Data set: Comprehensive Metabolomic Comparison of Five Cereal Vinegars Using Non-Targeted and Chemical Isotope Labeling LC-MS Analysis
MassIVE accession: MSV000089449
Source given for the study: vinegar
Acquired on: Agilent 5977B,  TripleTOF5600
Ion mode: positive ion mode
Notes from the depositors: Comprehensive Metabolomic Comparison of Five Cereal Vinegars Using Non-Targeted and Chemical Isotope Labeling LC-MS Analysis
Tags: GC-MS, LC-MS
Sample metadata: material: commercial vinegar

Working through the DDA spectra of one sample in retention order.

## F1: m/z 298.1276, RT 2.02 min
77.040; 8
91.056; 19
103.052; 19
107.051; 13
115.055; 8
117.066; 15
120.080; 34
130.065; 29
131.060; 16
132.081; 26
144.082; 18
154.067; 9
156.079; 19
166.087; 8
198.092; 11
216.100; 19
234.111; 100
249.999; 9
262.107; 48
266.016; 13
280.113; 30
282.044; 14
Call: C14H20NO6+; most likely C14H19NO6 as [M+H]+. No structure assigned. Class: Carboxylic acids and derivatives. Confidence 0.92.
Fragment ions: 262.107: C14H16NO4+ (loss of 2 H2O); 234.111: C13H16NO3+ (loss of CH2O2 + H2O); 198.092: C13H12NO+; 166.087: C9H12NO2+; 144.082: C10H10N+; 132.081: C9H10N+; 130.065: C9H8N+; 120.080: C8H10N+; 115.055: C9H7+; 107.051: C7H7O+
Chance of each structure for C14H19NO6 [M+H]+: O=C(O)C(Cc1ccccc1)NCC1(O)OCC(O)C1O: 0.24; O=C(O)C(Cc1ccccc1)NCC(=O)C(O)C(O)CO: 0.19; something else: 0.57

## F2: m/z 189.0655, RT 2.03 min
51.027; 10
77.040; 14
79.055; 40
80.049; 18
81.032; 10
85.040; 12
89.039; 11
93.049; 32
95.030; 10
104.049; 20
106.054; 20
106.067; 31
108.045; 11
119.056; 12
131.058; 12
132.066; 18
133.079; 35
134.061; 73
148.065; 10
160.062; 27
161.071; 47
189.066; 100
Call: Composition C10H9N2O2+; not identified further. Possibly formed in the source. Confidence 0.93.
Fragment ions: 189.066: C10H9N2O2+ precursor; 161.071: C9H9N2O+ (loss of CO); 134.061: C8H8NO+ (loss of C2HNO); 108.045: C6H6NO+ (loss of C4H3NO); 106.054: C6H6N2+•; 104.049: C7H6N+ (loss of C3H3NO2); 89.039: C7H5+; 85.040: C3H5N2O+; 80.049: C5H6N+; 79.055: C6H7+

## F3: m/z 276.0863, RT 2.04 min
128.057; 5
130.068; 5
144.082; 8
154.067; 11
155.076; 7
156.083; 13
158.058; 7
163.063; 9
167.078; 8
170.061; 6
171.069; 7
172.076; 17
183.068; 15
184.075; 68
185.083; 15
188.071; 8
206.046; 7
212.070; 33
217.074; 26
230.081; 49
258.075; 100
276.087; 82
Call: Best formula C14H13NO5 as [M+H]+; not identified further.
Fragment ions: 276.087: C14H14NO5+ precursor; 258.075: C14H12NO4+ (loss of H2O); 230.081: C13H12NO3+ (loss of CH2O2); 217.074: C12H11NO3+•; 212.070: C13H10NO2+ (loss of CH2O2 + H2O); 206.046: C10H8NO4+ (loss of C4H6O); 188.071: C11H10NO2+ (loss of C3H4O3); 185.083: C12H11NO+•; 184.075: C12H10NO+ (loss of C2H4O4); 183.068: C12H9NO+•; 172.076: C11H10NO+; 170.061: C11H8NO+; 154.067: C11H8N+

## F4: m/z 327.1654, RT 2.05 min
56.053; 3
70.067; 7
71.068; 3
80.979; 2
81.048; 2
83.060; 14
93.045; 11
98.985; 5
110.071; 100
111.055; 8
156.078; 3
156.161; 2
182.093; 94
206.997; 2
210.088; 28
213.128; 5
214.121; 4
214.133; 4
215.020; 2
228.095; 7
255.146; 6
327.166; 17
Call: C14H23N4O5+; most likely C14H22N4O5 as [M+H]+. No structure assigned. Confidence 0.96.
Fragment ions: 327.166: C14H23N4O5+ precursor; 255.146: C11H19N4O3+ (loss of C3H4O2); 214.133: C13H16N3+; 210.088: C9H12N3O3+; 182.093: C8H12N3O2+; 111.055: C5H7N2O+; 110.071: C5H8N3+; 93.045: C5H5N2+; 83.060: C4H7N2+
Chance of each structure for C14H22N4O5 [M+H]+: CC(O)C(=O)NC(Cc1cnc[nH]1)C(=O)NC(C(=O)O)C(C)C (in silico): 0.13; something else: 0.87

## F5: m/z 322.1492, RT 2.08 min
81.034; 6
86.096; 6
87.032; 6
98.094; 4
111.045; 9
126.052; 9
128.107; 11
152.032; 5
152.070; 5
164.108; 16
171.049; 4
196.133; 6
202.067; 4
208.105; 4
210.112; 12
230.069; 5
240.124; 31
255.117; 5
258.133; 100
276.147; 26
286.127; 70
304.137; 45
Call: C13H24NO8+; most likely C13H23NO8 as [M+H]+. No structure assigned. Class: Carboxylic acids and derivatives. Confidence 0.97.
Fragment ions: 286.127: C13H20NO6+ (loss of 2 H2O); 258.133: C12H20NO5+ (loss of CH2O2 + H2O); 240.124: C12H18NO4+ (loss of CH6O4); 210.112: C11H16NO3+; 196.133: C11H18NO2+; 164.108: C10H14NO+; 152.070: C8H10NO2+; 128.107: C7H14NO+; 111.045: C6H7O2+; 86.096: C5H12N+; 81.034: C5H5O+

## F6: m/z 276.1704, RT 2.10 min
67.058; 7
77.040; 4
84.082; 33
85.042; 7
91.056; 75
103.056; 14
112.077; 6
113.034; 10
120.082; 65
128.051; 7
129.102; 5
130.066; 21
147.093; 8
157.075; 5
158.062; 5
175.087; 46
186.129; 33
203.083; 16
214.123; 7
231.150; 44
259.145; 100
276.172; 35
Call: C15H22N3O2+; most likely C15H21N3O2 as [M+H]+. No structure assigned. Class: Carboxylic acids and derivatives. Confidence 0.96.
Fragment ions: 276.172: C15H22N3O2+ precursor; 259.145: C15H19N2O2+ (loss of NH3); 231.150: C14H19N2O+ (loss of CH3NO); 214.123: C14H16NO+ (loss of CH6N2O); 203.083: C11H11N2O2+ (loss of C4H11N); 186.129: C13H16N+ (loss of C2H6N2O2); 175.087: C10H11N2O+; 157.075: C10H9N2+; 147.093: C9H11N2+; 130.066: C9H8N+; 129.102: C6H13N2O+; 128.051: C9H6N+; 120.082: C8H10N+; 113.034: C4H5N2O2+; 112.077: C6H10NO+; 91.056: C7H7+
Chance of each structure for C15H21N3O2 [M+H]+: 3-(4-aminobutyl)-6-benzylpiperazine-2,5-dione, NCCCCC1NC(=O)C(Cc2ccccc2)NC1=O: 0.17; CC(C)(N)CC1NC(=O)C(Cc2ccccc2)NC1=O (in silico): 0.05; something else: 0.78

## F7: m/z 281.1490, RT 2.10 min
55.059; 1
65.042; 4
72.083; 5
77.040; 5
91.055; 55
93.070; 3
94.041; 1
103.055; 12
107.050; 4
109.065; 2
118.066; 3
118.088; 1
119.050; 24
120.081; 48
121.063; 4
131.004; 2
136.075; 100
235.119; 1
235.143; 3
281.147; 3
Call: Level 3: C14H20N2O4 | [M+H]+ | Tyrosyl-Valine or isomer | CC(C)C(NC(=O)C(N)Cc1ccc(O)cc1)C(=O)O.
Fragment ions: 136.075: C8H10NO+; 119.050: C8H7O+; 91.055: C7H7+

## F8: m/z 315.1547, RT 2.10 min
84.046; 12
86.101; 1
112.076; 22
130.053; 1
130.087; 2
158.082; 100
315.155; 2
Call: Composition C14H23N2O6+; not identified further. Class: Carboxylic acids and derivatives. Confidence 0.97.
Fragment ions: 315.155: C14H23N2O6+ precursor; 158.082: C7H12NO3+; 112.076: C6H10NO+; 84.046: C4H6NO+

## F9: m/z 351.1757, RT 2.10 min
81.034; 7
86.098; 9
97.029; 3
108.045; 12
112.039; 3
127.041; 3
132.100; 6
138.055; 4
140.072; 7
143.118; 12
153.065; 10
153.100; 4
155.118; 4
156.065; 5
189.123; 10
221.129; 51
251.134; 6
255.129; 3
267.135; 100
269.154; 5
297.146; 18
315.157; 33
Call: C14H27N2O8+; most likely C14H26N2O8 as [M+H]+. No structure assigned. Class: Carboxylic acids and derivatives. Confidence 0.97.
Fragment ions: 315.157: C14H23N2O6+ (loss of 2 H2O); 297.146: C14H21N2O5+ (loss of 3 H2O); 267.135: C13H19N2O4+ (loss of CH8O4); 221.129: C12H17N2O2+; 189.123: C8H17N2O3+; 156.065: C7H10NO3+; 153.065: C7H9N2O2+; 143.118: C7H15N2O+; 138.055: C7H8NO2+; 108.045: C6H6NO+; 86.098: C5H12N+; 81.034: C5H5O+

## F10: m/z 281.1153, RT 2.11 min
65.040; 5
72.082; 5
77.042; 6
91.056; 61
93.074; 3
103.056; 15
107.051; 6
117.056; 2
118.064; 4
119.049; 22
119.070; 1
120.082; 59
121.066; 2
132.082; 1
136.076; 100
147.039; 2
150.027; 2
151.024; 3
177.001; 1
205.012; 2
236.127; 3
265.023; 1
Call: C13H17N2O5+; most likely C13H16N2O5 as [M+H]+. No structure assigned. Class: Carboxylic acids and derivatives. Confidence 0.98.
Fragment ions: 136.076: C8H10NO+; 120.082: C8H10N+; 119.049: C8H7O+; 107.051: C7H7O+
Chance of each structure for C13H16N2O5 [M+H]+: H-phe-asp-oh, NC(Cc1ccccc1)C(=O)NC(CC(=O)O)C(=O)O: 0.38; Asp-Phe, NC(CC(=O)O)C(=O)NC(Cc1ccccc1)C(=O)O: 0.09; something else: 0.53

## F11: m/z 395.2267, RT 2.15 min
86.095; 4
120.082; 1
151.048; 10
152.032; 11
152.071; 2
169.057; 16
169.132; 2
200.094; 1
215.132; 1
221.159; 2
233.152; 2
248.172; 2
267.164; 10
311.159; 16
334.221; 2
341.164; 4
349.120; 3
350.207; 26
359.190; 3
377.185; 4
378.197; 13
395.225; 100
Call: C17H32N4NaO5+; most likely C17H32N4O5 as [M+Na]+. No structure assigned. Confidence 0.93.
Fragment ions: 395.225: C17H32N4NaO5+ precursor; 350.207: C16H29N3NaO4+ (loss of CH3NO); 169.132: C7H18N2NaO+; 152.071: C8H10NO2+; 152.032: C5H7NNaO3+; 151.048: C5H8N2NaO2+

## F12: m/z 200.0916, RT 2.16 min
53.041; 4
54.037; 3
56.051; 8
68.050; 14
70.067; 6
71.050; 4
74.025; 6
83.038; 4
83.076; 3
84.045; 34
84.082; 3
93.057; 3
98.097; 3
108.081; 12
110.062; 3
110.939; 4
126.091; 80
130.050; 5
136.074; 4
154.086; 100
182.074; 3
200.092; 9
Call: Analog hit: 2,6-Piperidinedicarboxylic acid | O=C(O)C1CCCC(C(=O)O)N1 | [M+H]+ | delta +26.0157 | +C2H2. 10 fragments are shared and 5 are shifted. Ion C9H14NO4+, neutral C9H13NO4. The scaffold is a hypothesis.
Fragment ions: 200.092: C9H14NO4+ precursor; 154.086: C8H12NO2+ (loss of CH2O2); 126.091: C7H12NO+ (loss of C2H2O3); 108.081: C7H10N+ (loss of C2H4O4); 84.045: C4H6NO+; 71.050: C4H7O+; 68.050: C4H6N+

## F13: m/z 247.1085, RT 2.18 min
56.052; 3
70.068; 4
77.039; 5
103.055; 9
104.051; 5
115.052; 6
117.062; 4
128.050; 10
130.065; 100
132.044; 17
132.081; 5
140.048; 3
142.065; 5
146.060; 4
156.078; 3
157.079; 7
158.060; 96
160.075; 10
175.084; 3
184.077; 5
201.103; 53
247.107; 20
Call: C13H15N2O3+; most likely C13H14N2O3 as [M+H]+. No structure assigned. Confidence 0.94.
Fragment ions: 247.107: C13H15N2O3+ precursor; 201.103: C12H13N2O+ (loss of CH2O2); 184.077: C12H10NO+ (loss of CH5NO2); 158.060: C10H8NO+ (loss of C3H7NO2); 142.065: C10H8N+; 132.081: C9H10N+; 132.044: C8H6NO+; 130.065: C9H8N+; 128.050: C9H6N+; 103.055: C8H7+; 77.039: C6H5+
Chance of each structure for C13H14N2O3 [M+H]+: CC1NC(C(=O)O)CC12C(=O)Nc1ccccc12 (in silico): 0.10; CC1NC(C)C2(OC1=O)C(=O)Nc1ccccc12 (in silico): 0.03; something else: 0.87

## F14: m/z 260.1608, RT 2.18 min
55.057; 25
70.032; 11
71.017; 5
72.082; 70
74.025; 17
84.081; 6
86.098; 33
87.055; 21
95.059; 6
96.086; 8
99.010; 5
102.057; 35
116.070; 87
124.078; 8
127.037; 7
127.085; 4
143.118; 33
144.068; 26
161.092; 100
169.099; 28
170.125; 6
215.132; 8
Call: C11H22N3O4+; most likely C11H21N3O4 as [M+H]+. No structure assigned. Confidence 0.93.
Fragment ions: 169.099: C8H13N2O2+ (loss of C3H9NO2); 161.092: C6H13N2O3+ (loss of C5H9NO); 144.068: C9H8N2+•; 143.118: C7H15N2O+; 116.070: C5H10NO2+; 87.055: C3H7N2O+; 86.098: C5H12N+; 84.081: C5H10N+; 74.025: C2H4NO2+

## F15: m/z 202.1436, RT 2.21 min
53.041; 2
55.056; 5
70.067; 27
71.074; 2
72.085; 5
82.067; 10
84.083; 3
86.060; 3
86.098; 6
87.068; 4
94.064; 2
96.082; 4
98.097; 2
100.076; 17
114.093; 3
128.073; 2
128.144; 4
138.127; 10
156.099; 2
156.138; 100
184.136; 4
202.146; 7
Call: C10H20NO3+; most likely C10H19NO3 as [M+H]+. No structure assigned. Confidence 0.95.
Fragment ions: 202.146: C10H20NO3+ precursor; 156.138: C9H18NO+ (loss of CH2O2); 128.144: C8H18N+ (loss of C2H2O3); 100.076: C5H10NO+; 96.082: C6H10N+
Chance of each structure for C10H19NO3 [M+H]+: CC(=O)C(C)NC(CC(C)C)C(=O)O (in silico): 0.08; CCC(C)C(NC(C)C(C)=O)C(=O)O (in silico): 0.07; something else: 0.85

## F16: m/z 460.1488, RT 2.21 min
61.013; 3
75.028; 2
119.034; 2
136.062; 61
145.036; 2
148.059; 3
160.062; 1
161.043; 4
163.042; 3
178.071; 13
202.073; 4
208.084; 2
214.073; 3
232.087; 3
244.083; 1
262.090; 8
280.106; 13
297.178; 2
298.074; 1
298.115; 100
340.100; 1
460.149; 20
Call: C17H26N5O8S+; most likely C17H25N5O8S as [M+H]+. No structure assigned. Confidence 0.93.
Fragment ions: 460.149: C17H26N5O8S+ precursor; 262.090: C14H16NO2S+; 202.073: C9H8N5O+; 178.071: C6H12NO5+
Chance of each structure for C17H25N5O8S [M+H]+: CSCC1OC(n2cnc3c(NCC(=O)C(O)C(O)C(O)CO)ncnc32)C(O)C1O (in silico): 0.20; something else: 0.80

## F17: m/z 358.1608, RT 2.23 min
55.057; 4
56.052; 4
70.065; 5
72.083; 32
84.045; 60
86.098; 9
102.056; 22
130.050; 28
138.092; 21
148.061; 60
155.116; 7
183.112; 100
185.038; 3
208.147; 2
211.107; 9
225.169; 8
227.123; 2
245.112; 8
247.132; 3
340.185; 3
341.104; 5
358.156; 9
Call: Composition C15H24N3O7+; not identified further. Confidence 0.99.
Fragment ions: 245.112: C10H17N2O5+; 211.107: C10H15N2O3+; 183.112: C9H15N2O2+; 148.061: C5H10NO4+; 138.092: C8H12NO+; 130.050: C5H8NO3+; 102.056: C4H8NO2+; 86.098: C5H12N+; 84.045: C4H6NO+; 70.065: C4H8N+

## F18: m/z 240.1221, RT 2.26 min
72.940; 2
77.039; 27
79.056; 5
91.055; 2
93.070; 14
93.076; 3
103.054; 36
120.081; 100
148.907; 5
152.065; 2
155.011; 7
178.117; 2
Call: C12H18NO4+; most likely C12H17NO4 as [M+H]+. No structure assigned. Confidence 0.98.
Fragment ions: 120.081: C8H10N+; 103.054: C8H7+; 93.070: C7H9+; 77.039: C6H5+
Chance of each structure for C12H17NO4 [M+H]+: 2,3-dihydroxypropyl (2S)-2-amino-3-phenylpropanoate, NC(Cc1ccccc1)C(=O)OCC(O)CO: 0.15; something else: 0.85

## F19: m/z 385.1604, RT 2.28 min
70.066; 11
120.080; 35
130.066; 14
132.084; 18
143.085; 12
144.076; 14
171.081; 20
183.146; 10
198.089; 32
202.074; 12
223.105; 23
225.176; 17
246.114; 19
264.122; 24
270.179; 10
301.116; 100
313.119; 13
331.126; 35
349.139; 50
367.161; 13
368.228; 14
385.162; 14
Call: C17H25N2O8+; most likely C17H24N2O8 as [M+H]+. No structure assigned. Confidence 0.94.
Fragment ions: 385.162: C17H25N2O8+ precursor; 349.139: C17H21N2O6+ (loss of 2 H2O); 331.126: C14H21NO8+•; 313.119: C17H17N2O4+ (loss of H8O4); 301.116: C13H19NO7+•; 264.122: C14H18NO4+; 246.114: C14H16NO3+; 202.074: C11H10N2O2+•; 198.089: C10H14O4+•; 171.081: C12H11O+; 143.085: C11H11+; 130.066: C9H8N+; 70.066: C4H8N+
Chance of each structure for C17H24N2O8 [M+H]+: O=C(O)CNC(=O)C(Cc1ccccc1)NCC(=O)C(O)C(O)C(O)CO (in silico): 0.07; O=C(O)CNC(=O)C(Cc1ccccc1)NCC1(O)OC(CO)C(O)C1O (in silico): 0.03; something else: 0.90

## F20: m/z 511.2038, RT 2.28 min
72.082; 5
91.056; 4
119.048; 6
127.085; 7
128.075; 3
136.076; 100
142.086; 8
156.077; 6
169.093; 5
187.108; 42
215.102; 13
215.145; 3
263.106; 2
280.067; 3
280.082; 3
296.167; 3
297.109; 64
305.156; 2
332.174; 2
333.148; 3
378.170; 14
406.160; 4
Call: C22H31N4O10+; most likely C22H30N4O10 as [M+H]+. No structure assigned. Class: Polypeptides. Confidence 0.97.
Fragment ions: 297.109: C13H17N2O6+; 215.102: C9H15N2O4+; 187.108: C8H15N2O3+; 156.077: C6H10N3O2+; 142.086: C7H12NO2+; 136.076: C8H10NO+; 91.056: C7H7+; 72.082: C4H10N+
Chance of each structure for C22H30N4O10 [M+H]+: CC(C)C(NC(=O)C(N)CC(=O)O)C(=O)NC(Cc1ccc(O)cc1)C(=O)NC(CC(=O)O)C(=O)O (in silico): 0.13; something else: 0.87

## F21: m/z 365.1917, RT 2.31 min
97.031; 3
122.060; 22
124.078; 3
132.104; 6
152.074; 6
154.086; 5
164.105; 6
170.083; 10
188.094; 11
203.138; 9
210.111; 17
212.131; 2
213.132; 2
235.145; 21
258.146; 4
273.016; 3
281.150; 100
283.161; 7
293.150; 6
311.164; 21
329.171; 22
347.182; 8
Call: C15H29N2O8+; most likely C15H28N2O8 as [M+H]+. No structure assigned. Confidence 0.96.
Fragment ions: 347.182: C15H27N2O7+ (loss of H2O); 329.171: C15H25N2O6+ (loss of 2 H2O); 293.150: C15H21N2O4+ (loss of H8O4); 281.150: C14H21N2O4+ (loss of CH8O4); 235.145: C13H19N2O2+; 188.094: C11H12N2O+•; 170.083: C8H12NO3+; 154.086: C8H12NO2+; 122.060: C7H8NO+

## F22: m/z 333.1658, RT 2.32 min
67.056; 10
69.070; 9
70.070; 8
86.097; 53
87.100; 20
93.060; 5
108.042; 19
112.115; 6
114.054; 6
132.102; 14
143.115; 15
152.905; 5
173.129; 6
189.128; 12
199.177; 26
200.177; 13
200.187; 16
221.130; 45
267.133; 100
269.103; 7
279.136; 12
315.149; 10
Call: Composition C14H25N2O7+; not identified further. Another ion of the same compound would help confirm this. Confidence 0.94.
Fragment ions: 279.136: C14H19N2O4+ (loss of 3 H2O); 269.103: C13H17O6+ (loss of CH8N2O); 267.133: C13H19N2O4+ (loss of CH6O3); 221.130: C12H17N2O2+; 189.128: C13H17O+; 173.129: C8H17N2O2+; 132.102: C6H14NO2+; 86.097: C5H12N+; 69.070: C5H9+

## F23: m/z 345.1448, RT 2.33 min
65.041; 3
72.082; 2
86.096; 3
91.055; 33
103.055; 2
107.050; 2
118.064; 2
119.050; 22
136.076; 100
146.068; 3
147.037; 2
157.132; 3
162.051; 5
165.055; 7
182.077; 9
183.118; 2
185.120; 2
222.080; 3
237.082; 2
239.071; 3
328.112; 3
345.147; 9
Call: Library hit: Tyr-Tyr; C18H20N2O5; [M+H]+; NC(Cc1ccc(O)cc1)C(O)=NC(Cc1ccc(O)cc1)C(=O)O. Belongs to Organic acids and derivatives > Carboxylic acids and derivatives.
Fragment ions: 345.147: C18H21N2O5+ precursor; 165.055: C9H9O3+; 136.076: C8H10NO+ tyrosine immonium; 119.050: C8H7O+; 107.050: C7H7O+ hydroxybenzyl; 91.055: C7H7+ benzyl/tropylium

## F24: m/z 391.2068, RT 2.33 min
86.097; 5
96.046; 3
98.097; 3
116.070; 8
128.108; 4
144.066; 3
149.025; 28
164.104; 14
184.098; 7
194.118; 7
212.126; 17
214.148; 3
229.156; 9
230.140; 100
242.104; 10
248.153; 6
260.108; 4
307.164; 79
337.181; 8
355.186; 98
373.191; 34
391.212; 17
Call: C17H31N2O8+; most likely C17H30N2O8 as [M+H]+. No structure assigned. Class: Carboxylic acids and derivatives. Confidence 0.97.
Fragment ions: 391.212: C17H31N2O8+ precursor; 355.186: C17H27N2O6+ (loss of 2 H2O); 307.164: C16H23N2O4+ (loss of CH8O4); 242.104: C11H16NO5+; 230.140: C11H20NO4+; 229.156: C11H21N2O3+; 194.118: C11H16NO2+; 184.098: C9H14NO3+; 149.025: C8H5O3+; 116.070: C5H10NO2+; 86.097: C5H12N+
Chance of each structure for C17H30N2O8 [M+H]+: CC(C)CC(NCC(=O)C(O)C(O)C(O)CO)C(=O)N1CCCC1C(=O)O (in silico): 0.15; something else: 0.85

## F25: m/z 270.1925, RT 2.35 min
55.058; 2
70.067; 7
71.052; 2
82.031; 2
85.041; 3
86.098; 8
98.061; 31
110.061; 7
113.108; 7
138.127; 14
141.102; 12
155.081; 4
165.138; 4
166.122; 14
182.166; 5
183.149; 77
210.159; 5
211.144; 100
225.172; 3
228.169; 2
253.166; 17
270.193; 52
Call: C12H24N5O2+; most likely C12H23N5O2 as [M+H]+. No structure assigned. Class: Carboxylic acids and derivatives. Confidence 0.99.
Fragment ions: 270.193: C12H24N5O2+ precursor; 253.166: C12H21N4O2+ (loss of NH3); 211.144: C11H19N2O2+ (loss of CH5N3); 210.159: C11H20N3O+ (loss of CH4N2O); 183.149: C10H19N2O+ (loss of C2H5N3O); 182.166: C10H20N3+ (loss of C2H4N2O2); 166.122: C10H16NO+; 165.138: C10H17N2+; 141.102: C7H13N2O+; 138.127: C9H16N+; 113.108: C6H13N2+; 98.061: C5H8NO+
Chance of each structure for C12H23N5O2 [M+H]+: cyclo(L-Leu-Arg), CC(C)CC1NC(=O)C(CCCNC(=N)N)NC1=O: 0.44; CCC(C)C1NC(=O)C(CCCNC(=N)N)NC1=O (in silico): 0.07; something else: 0.49
